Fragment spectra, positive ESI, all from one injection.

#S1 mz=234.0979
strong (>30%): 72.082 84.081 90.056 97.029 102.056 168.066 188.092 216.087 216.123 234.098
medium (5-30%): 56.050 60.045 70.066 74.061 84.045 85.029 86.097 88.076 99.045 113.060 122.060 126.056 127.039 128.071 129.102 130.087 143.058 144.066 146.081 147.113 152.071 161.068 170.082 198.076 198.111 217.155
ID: Composition C9H16NO6+; not identified further. Confidence 1.00. Retention time: 0.3 min.
Peaks: 234.098 = C9H16NO6+ (precursor); 216.087 = C9H14NO5+; 198.076 = C9H12NO4+; 188.092 = C8H14NO4+; 170.082 = C8H12NO3+; 168.066 = C8H10NO3+; 152.071 = C8H10NO2+; 146.081 = C6H12NO3+; 144.066 = C6H10NO3+; 130.087 = C6H12NO2+; 128.071 = C6H10NO2+; 127.039 = C6H7O3+; 126.056 = C6H8NO2+; 122.060 = C7H8NO+; 113.060 = C6H9O2+; 102.056 = C4H8NO2+; 99.045 = C5H7O2+; 97.029 = C5H5O2+; 90.056 = C3H8NO2+; 88.076 = C4H10NO+; 86.097 = C5H12N+; 85.029 = C4H5O2+; 84.081 = C5H10N+; 84.045 = C4H6NO+; 74.061 = C3H8NO+; 72.082 = C4H10N+; 70.066 = C4H8N+; 60.045 = C2H6NO+; 56.050 = C3H6N+

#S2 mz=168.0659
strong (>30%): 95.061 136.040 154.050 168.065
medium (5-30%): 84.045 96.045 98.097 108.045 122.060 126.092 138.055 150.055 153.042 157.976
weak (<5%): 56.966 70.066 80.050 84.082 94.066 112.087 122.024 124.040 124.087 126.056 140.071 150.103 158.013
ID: Composition C8H10NO3+; not identified further. Confidence 0.99. Retention time: 0.3 min.
Ranked candidates for C8H9NO3 [M+H]+: methyl 5-amino-2-hydroxybenzoate, COC(=O)c1cc(N)ccc1O 0.12; Methyl 4-Amino-2-hydroxybenzoate, COC(=O)c1ccc(N)cc1O 0.06; not listed 0.82
Peaks: 168.065 = C8H10NO3+ (precursor); 154.050 = C7H8NO3+; 150.055 = C8H8NO2+; 140.071 = C7H10NO2+; 138.055 = C7H8NO2+; 136.040 = C7H6NO2+; 126.056 = C6H8NO2+; 124.040 = C6H6NO2+; 122.060 = C7H8NO+; 108.045 = C6H6NO+; 96.045 = C5H6NO+; 94.066 = C6H8N+; 84.045 = C4H6NO+; 80.050 = C5H6N+

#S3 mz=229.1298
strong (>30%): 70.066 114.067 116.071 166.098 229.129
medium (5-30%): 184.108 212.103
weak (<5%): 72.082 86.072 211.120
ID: [M+H]+, C9H16N4O3, CC1N=C(NCCCC(N)C(=O)O)NC1=O, N(delta)-(5-Methyl-4-oxo-2-imidazolin-2-yl)ornithine [level 2] Could also be Cc1[nH]c(NCCCC(N)C(=O)O)nc1O. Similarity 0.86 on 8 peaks. Retention time: 0.3 min.
Peaks: 229.129 = C9H17N4O3+ (precursor); 212.103 = C9H14N3O3+; 211.120 = C9H15N4O2+; 184.108 = C8H14N3O2+; 166.098 = C8H12N3O+; 116.071 = C5H10NO2+; 114.067 = C4H8N3O+; 86.072 = C3H8N3+; 70.066 = C4H8N+

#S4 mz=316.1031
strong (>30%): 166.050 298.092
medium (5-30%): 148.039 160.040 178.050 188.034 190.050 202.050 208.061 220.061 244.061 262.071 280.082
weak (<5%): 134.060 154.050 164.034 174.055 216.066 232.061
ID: Level 3: related to the [M+H]+ ion of a known compound, O=C(O)c1ccc(O)c(NCC(O)C(O)C(O)CO)c1, with +CO (+27.9949 Da). (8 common, 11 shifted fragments) So [M+H]+ of C13H17NO8. The link is tentative. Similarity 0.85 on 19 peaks. Retention time: 0.3 min.
Peaks: 298.092 = C13H16NO7+; 280.082 = C13H14NO6+; 262.071 = C13H12NO5+; 244.061 = C13H10NO4+; 232.061 = C12H10NO4+; 220.061 = C11H10NO4+; 216.066 = C12H10NO3+; 208.061 = C10H10NO4+; 202.050 = C11H8NO3+; 190.050 = C10H8NO3+; 178.050 = C9H8NO3+; 174.055 = C10H8NO2+; 166.050 = C8H8NO3+; 164.034 = C8H6NO3+; 154.050 = C7H8NO3+; 148.039 = C8H6NO2+

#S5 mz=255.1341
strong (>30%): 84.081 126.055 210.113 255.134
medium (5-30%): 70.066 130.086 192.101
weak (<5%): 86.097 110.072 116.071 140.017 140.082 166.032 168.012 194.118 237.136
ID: Likely formula C12H18N2O4 ([M+H]+, ion C12H19N2O4+). Confidence 0.96. Retention time: 0.3 min.
Ranked candidates for C12H18N2O4 [M+H]+: Pyridosine, Cc1cc(=O)c(O)cn1CCCCC(N)C(=O)O 0.30; Cc1c(O)c(=O)ccn1CCCCC(N)C(=O)O 0.12; Furosine, NC(CCCCNCC(=O)c1ccco1)C(=O)O 0.03; not listed 0.55
Peaks: 255.134 = C12H19N2O4+ (precursor); 210.113 = C11H16NO3+; 192.101 = C11H14NO2+; 130.086 = C6H12NO2+; 126.055 = C6H8NO2+; 86.097 = C5H12N+; 84.081 = C5H10N+; 70.066 = C4H8N+

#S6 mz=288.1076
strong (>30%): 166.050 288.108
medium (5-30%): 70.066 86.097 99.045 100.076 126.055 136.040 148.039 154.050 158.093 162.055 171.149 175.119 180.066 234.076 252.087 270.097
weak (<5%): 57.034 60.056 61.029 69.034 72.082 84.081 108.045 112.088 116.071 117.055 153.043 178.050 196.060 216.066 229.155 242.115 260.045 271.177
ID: Likely formula C12H17NO7 ([M+H]+, ion C12H18NO7+). Likely class: Benzene and substituted derivatives. Confidence 0.99. Retention time: 0.4 min.
Ranked candidates for C12H17NO7 [M+H]+: O=C(O)c1ccc(O)c(NCC(O)C(O)C(O)CO)c1 0.30; not listed 0.70
Peaks: 288.108 = C12H18NO7+ (precursor); 270.097 = C12H16NO6+; 252.087 = C12H14NO5+; 234.076 = C12H12NO4+; 216.066 = C12H10NO3+; 196.060 = C9H10NO4+; 180.066 = C9H10NO3+; 178.050 = C9H8NO3+; 166.050 = C8H8NO3+; 162.055 = C9H8NO2+; 154.050 = C7H8NO3+; 148.039 = C8H6NO2+; 136.040 = C7H6NO2+; 126.055 = C6H8NO2+; 117.055 = C5H9O3+; 116.071 = C5H10NO2+; 108.045 = C6H6NO+; 100.076 = C5H10NO+; 99.045 = C5H7O2+; 86.097 = C5H12N+; 84.081 = C5H10N+; 72.082 = C4H10N+; 70.066 = C4H8N+; 69.034 = C4H5O+; 61.029 = C2H5O2+; 57.034 = C3H5O+

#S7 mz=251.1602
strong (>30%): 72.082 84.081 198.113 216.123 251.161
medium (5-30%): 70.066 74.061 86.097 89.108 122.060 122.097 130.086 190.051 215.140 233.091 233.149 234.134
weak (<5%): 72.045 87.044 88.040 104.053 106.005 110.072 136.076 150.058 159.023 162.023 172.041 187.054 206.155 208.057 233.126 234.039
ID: Likely formula C10H22N2O5 ([M+H]+, ion C10H23N2O5+). Likely class: Organooxygen compounds. Confidence 0.95. Retention time: 0.4 min.
Ranked candidates for C10H22N2O5 [M+H]+: NCCCCNCC(=O)C(O)C(O)C(O)CO (in silico) 0.05; NCCCCNC1C(O)OC(CO)C(O)C1O (in silico) 0.04; NCCCCNCC1(O)OC(CO)C(O)C1O (in silico) 0.04; NCCCCNC(C=O)C(O)C(O)C(O)CO (in silico) 0.03; not listed 0.84
Peaks: 251.161 = C10H23N2O5+ (precursor); 234.134 = C10H20NO5+; 216.123 = C10H18NO4+; 215.140 = C10H19N2O3+; 198.113 = C10H16NO3+; 130.086 = C6H12NO2+; 122.097 = C8H12N+; 122.060 = C7H8NO+; 89.108 = C4H13N2+; 86.097 = C5H12N+; 84.081 = C5H10N+; 74.061 = C3H8NO+; 72.082 = C4H10N+; 70.066 = C4H8N+

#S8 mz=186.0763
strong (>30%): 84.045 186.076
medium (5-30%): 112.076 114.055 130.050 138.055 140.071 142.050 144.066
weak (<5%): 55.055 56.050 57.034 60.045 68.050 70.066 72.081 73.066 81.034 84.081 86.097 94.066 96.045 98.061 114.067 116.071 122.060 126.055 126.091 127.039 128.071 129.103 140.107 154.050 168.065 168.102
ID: Composition C8H12NO4+; not identified further. Confidence 1.00. Retention time: 0.4 min.
Peaks: 186.076 = C8H12NO4+ (precursor); 168.065 = C8H10NO3+; 144.066 = C6H10NO3+; 142.050 = C6H8NO3+; 140.071 = C7H10NO2+; 138.055 = C7H8NO2+; 130.050 = C5H8NO3+; 128.071 = C6H10NO2+; 126.055 = C6H8NO2+; 122.060 = C7H8NO+; 116.071 = C5H10NO2+; 114.055 = C5H8NO2+; 112.076 = C6H10NO+; 98.061 = C5H8NO+; 96.045 = C5H6NO+; 84.081 = C5H10N+; 84.045 = C4H6NO+; 81.034 = C5H5O+; 72.081 = C4H10N+; 70.066 = C4H8N+; 68.050 = C4H6N+; 60.045 = C2H6NO+; 57.034 = C3H5O+; 56.050 = C3H6N+; 55.055 = C4H7+

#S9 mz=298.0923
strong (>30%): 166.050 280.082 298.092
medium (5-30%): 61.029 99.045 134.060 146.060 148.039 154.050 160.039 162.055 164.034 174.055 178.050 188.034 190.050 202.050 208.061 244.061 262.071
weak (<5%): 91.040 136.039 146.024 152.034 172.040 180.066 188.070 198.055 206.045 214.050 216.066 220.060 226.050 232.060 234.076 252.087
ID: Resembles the [M+H]+ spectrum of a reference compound (CC(O)(CC(Nc1cc(C(=O)O)ccc1O)C(=O)O)C(=O)O, m/z 314.0870); the precursor differs by -O. 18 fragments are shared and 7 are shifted. That gives C13H15NO7 ([M+H]+). The scaffold is a hypothesis. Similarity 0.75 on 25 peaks. Co-elutes with S4, which gives this ion as a fragment: possibly formed in the source. Retention time: 0.4 min.
Peaks: 298.092 = C13H16NO7+ (precursor); 280.082 = C13H14NO6+; 262.071 = C13H12NO5+; 252.087 = C12H14NO5+; 244.061 = C13H10NO4+; 234.076 = C12H12NO4+; 232.060 = C12H10NO4+; 216.066 = C12H10NO3+; 214.050 = C12H8NO3+; 208.061 = C10H10NO4+; 206.045 = C10H8NO4+; 198.055 = C12H8NO2+; 190.050 = C10H8NO3+; 188.070 = C11H10NO2+; 180.066 = C9H10NO3+; 178.050 = C9H8NO3+; 174.055 = C10H8NO2+; 172.040 = C10H6NO2+; 166.050 = C8H8NO3+; 164.034 = C8H6NO3+; 162.055 = C9H8NO2+; 160.039 = C9H6NO2+; 154.050 = C7H8NO3+; 152.034 = C7H6NO3+; 148.039 = C8H6NO2+; 146.060 = C9H8NO+; 136.039 = C7H6NO2+; 134.060 = C8H8NO+

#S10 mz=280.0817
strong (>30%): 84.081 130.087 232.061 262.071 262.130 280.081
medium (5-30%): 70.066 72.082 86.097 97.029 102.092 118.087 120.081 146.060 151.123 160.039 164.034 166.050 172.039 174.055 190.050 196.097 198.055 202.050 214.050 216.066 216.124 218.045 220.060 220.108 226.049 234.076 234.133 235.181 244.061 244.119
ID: Composition C13H14NO6+; not identified further. Confidence 1.00. Retention time: 0.4 min.
Peaks: 280.081 = C13H14NO6+ (precursor); 262.071 = C13H12NO5+; 244.061 = C13H10NO4+; 234.076 = C12H12NO4+; 232.061 = C12H10NO4+; 220.060 = C11H10NO4+; 218.045 = C11H8NO4+; 216.066 = C12H10NO3+; 214.050 = C12H8NO3+; 202.050 = C11H8NO3+; 198.055 = C12H8NO2+; 196.097 = C10H14NO3+; 190.050 = C10H8NO3+; 174.055 = C10H8NO2+; 172.039 = C10H6NO2+; 166.050 = C8H8NO3+; 164.034 = C8H6NO3+; 160.039 = C9H6NO2+; 146.060 = C9H8NO+; 120.081 = C8H10N+; 97.029 = C5H5O2+; 84.081 = C5H10N+; 70.066 = C4H8N+

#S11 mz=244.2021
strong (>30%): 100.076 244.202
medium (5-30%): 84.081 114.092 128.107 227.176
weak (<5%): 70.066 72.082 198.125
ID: Likely formula C12H25N3O2 ([M+H]+, ion C12H26N3O2+). Likely class: Carboxylic acids and derivatives. Confidence 0.98. Retention time: 0.4 min.
Ranked candidates for C12H25N3O2 [M+H]+: CCC(=O)NCCCCNCCCNC(C)=O (in silico) 0.17; CCC(=O)NCCCNCCCCNC(C)=O (in silico) 0.04; not listed 0.79
Peaks: 244.202 = C12H26N3O2+ (precursor); 227.176 = C12H23N2O2+; 128.107 = C7H14NO+; 114.092 = C6H12NO+; 100.076 = C5H10NO+; 84.081 = C5H10N+; 70.066 = C4H8N+

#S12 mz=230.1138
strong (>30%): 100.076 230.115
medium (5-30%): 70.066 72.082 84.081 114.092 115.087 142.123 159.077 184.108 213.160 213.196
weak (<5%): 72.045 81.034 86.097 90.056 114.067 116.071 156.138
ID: Composition C9H16N3O4+; not identified further. Confidence 0.92. Retention time: 0.4 min.
Peaks: 230.115 = C9H16N3O4+ (precursor); 184.108 = C8H14N3O2+; 159.077 = C6H11N2O3+; 142.123 = C8H16NO+; 115.087 = C5H11N2O+; 114.092 = C6H12NO+; 114.067 = C4H8N3O+; 100.076 = C5H10NO+; 90.056 = C3H8NO2+; 84.081 = C5H10N+; 81.034 = C5H5O+; 72.082 = C4H10N+; 70.066 = C4H8N+

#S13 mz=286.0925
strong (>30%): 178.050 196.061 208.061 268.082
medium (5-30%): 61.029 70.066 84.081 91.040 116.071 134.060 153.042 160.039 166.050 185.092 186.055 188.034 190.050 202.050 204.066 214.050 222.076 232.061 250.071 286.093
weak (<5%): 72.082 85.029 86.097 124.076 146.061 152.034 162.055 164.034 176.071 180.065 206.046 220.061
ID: Likely formula C12H15NO7 ([M+H]+, ion C12H16NO7+). Confidence 0.96. Retention time: 0.4 min.
Peaks: 286.093 = C12H16NO7+ (precursor); 268.082 = C12H14NO6+; 250.071 = C12H12NO5+; 232.061 = C12H10NO4+; 222.076 = C11H12NO4+; 220.061 = C11H10NO4+; 214.050 = C12H8NO3+; 208.061 = C10H10NO4+; 204.066 = C11H10NO3+; 202.050 = C11H8NO3+; 196.061 = C9H10NO4+; 190.050 = C10H8NO3+; 188.034 = C10H6NO3+; 186.055 = C11H8NO2+; 180.065 = C9H10NO3+; 178.050 = C9H8NO3+; 166.050 = C8H8NO3+; 164.034 = C8H6NO3+; 162.055 = C9H8NO2+; 160.039 = C9H6NO2+; 152.034 = C7H6NO3+; 146.061 = C9H8NO+; 134.060 = C8H8NO+; 124.076 = C7H10NO+; 116.071 = C5H10NO2+; 91.040 = C3H7O3+; 86.097 = C5H12N+; 84.081 = C5H10N+; 72.082 = C4H10N+; 70.066 = C4H8N+; 61.029 = C2H5O2+

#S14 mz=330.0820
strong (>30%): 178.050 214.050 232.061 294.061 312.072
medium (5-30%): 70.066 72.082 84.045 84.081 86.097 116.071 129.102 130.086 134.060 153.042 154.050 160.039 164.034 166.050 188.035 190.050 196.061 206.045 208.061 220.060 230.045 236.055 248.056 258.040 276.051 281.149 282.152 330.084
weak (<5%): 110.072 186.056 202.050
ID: Composition C13H16NO9+; not identified further. Confidence 1.00. Retention time: 0.4 min.
Peaks: 330.084 = C13H16NO9+ (precursor); 312.072 = C13H14NO8+; 294.061 = C13H12NO7+; 276.051 = C13H10NO6+; 258.040 = C13H8NO5+; 248.056 = C12H10NO5+; 236.055 = C11H10NO5+; 232.061 = C12H10NO4+; 230.045 = C12H8NO4+; 220.060 = C11H10NO4+; 214.050 = C12H8NO3+; 208.061 = C10H10NO4+; 206.045 = C10H8NO4+; 202.050 = C11H8NO3+; 196.061 = C9H10NO4+; 190.050 = C10H8NO3+; 188.035 = C10H6NO3+; 186.056 = C11H8NO2+; 178.050 = C9H8NO3+; 166.050 = C8H8NO3+; 164.034 = C8H6NO3+; 160.039 = C9H6NO2+; 154.050 = C7H8NO3+; 134.060 = C8H8NO+; 130.086 = C6H12NO2+; 116.071 = C5H10NO2+; 86.097 = C5H12N+; 84.081 = C5H10N+; 84.045 = C4H6NO+; 72.082 = C4H10N+; 70.066 = C4H8N+

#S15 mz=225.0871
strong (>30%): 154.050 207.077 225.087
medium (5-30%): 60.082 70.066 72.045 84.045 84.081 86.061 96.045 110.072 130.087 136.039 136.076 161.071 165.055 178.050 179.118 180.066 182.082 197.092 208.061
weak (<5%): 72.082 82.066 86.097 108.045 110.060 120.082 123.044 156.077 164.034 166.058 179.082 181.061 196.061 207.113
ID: Likely formula C10H12N2O4 ([M+H]+, ion C10H13N2O4+). Confidence 0.97. Retention time: 0.4 min.
Ranked candidates for C10H12N2O4 [M+H]+: 5-(3-aminopropanoylamino)-2-hydroxybenzoic acid, NCCC(=O)Nc1ccc(O)c(C(=O)O)c1 0.42; 3-(3-aminopropanoylamino)-4-hydroxybenzoic acid, NCCC(=O)Nc1cc(C(=O)O)ccc1O 0.10; not listed 0.48
Peaks: 225.087 = C10H13N2O4+ (precursor); 208.061 = C10H10NO4+; 207.077 = C10H11N2O3+; 197.092 = C9H13N2O3+; 196.061 = C9H10NO4+; 182.082 = C9H12NO3+; 181.061 = C8H9N2O3+; 180.066 = C9H10NO3+; 179.082 = C9H11N2O2+; 178.050 = C9H8NO3+; 165.055 = C9H9O3+; 161.071 = C9H9N2O+; 154.050 = C7H8NO3+; 136.076 = C8H10NO+; 136.039 = C7H6NO2+; 123.044 = C7H7O2+; 108.045 = C6H6NO+; 96.045 = C5H6NO+; 86.061 = C4H8NO+; 84.081 = C5H10N+; 84.045 = C4H6NO+; 82.066 = C5H8N+; 72.045 = C3H6NO+; 70.066 = C4H8N+

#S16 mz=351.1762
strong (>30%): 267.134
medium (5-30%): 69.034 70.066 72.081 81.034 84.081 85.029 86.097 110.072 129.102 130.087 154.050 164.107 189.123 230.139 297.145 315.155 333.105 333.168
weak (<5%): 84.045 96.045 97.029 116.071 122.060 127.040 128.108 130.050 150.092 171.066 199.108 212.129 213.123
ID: Likely formula C14H26N2O8 ([M+H]+, ion C14H27N2O8+). Likely class: Carboxylic acids and derivatives. Confidence 0.97. Retention time: 0.5 min.
Ranked candidates for C14H26N2O8 [M+H]+: CC(C)CC(NCC(=O)C(O)C(O)C(O)CO)C(=O)NCC(=O)O (in silico) 0.10; CC(C)CC(NC(C=O)C(O)C(O)C(O)CO)C(=O)NCC(=O)O (in silico) 0.03; not listed 0.87
Peaks: 315.155 = C14H23N2O6+; 297.145 = C14H21N2O5+; 267.134 = C13H19N2O4+; 230.139 = C11H20NO4+; 189.123 = C8H17N2O3+; 171.066 = C8H11O4+; 164.107 = C10H14NO+; 154.050 = C7H8NO3+; 130.087 = C6H12NO2+; 130.050 = C5H8NO3+; 129.102 = C6H13N2O+; 116.071 = C5H10NO2+; 97.029 = C5H5O2+; 96.045 = C5H6NO+; 86.097 = C5H12N+; 85.029 = C4H5O2+; 84.081 = C5H10N+; 84.045 = C4H6NO+; 81.034 = C5H5O+; 72.081 = C4H10N+; 70.066 = C4H8N+; 69.034 = C4H5O+

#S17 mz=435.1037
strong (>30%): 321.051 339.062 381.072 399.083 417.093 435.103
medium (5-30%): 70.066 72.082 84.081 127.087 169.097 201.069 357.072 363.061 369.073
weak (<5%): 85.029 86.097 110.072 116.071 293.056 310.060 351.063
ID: Ion C19H19N2O10+; neutral C19H18N2O10, RDBE 12; structure open. Retention time: 0.5 min.
Peaks: 435.103 = C19H19N2O10+ (precursor); 417.093 = C19H17N2O9+; 399.083 = C19H15N2O8+; 381.072 = C19H13N2O7+; 369.073 = C18H13N2O7+; 363.061 = C19H11N2O6+; 357.072 = C17H13N2O7+; 339.062 = C17H11N2O6+; 321.051 = C17H9N2O5+; 293.056 = C16H9N2O4+; 201.069 = C16H9+; 169.097 = C8H13N2O2+; 127.087 = C6H11N2O+; 116.071 = C5H10NO2+; 86.097 = C5H12N+; 84.081 = C5H10N+; 72.082 = C4H10N+; 70.066 = C4H8N+

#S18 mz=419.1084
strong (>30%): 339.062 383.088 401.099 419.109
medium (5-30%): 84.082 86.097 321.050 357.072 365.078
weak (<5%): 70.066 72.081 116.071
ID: Best formula C19H18N2O9 as [M+H]+; not identified further. Retention time: 0.5 min.
Peaks: 419.109 = C19H19N2O9+ (precursor); 401.099 = C19H17N2O8+; 383.088 = C19H15N2O7+; 365.078 = C19H13N2O6+; 357.072 = C17H13N2O7+; 339.062 = C17H11N2O6+; 321.050 = C17H9N2O5+; 86.097 = C5H12N+; 84.082 = C5H10N+

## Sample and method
Species: Homo sapiens
Acquired on: Q Exactive
Method: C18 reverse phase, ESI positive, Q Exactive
Material: feces
Clinical group: rheumatoid arthritis
Treatment: anti-inflammatory diet
Extract: methanol-water (1:1)
Time: visit T3
Dataset: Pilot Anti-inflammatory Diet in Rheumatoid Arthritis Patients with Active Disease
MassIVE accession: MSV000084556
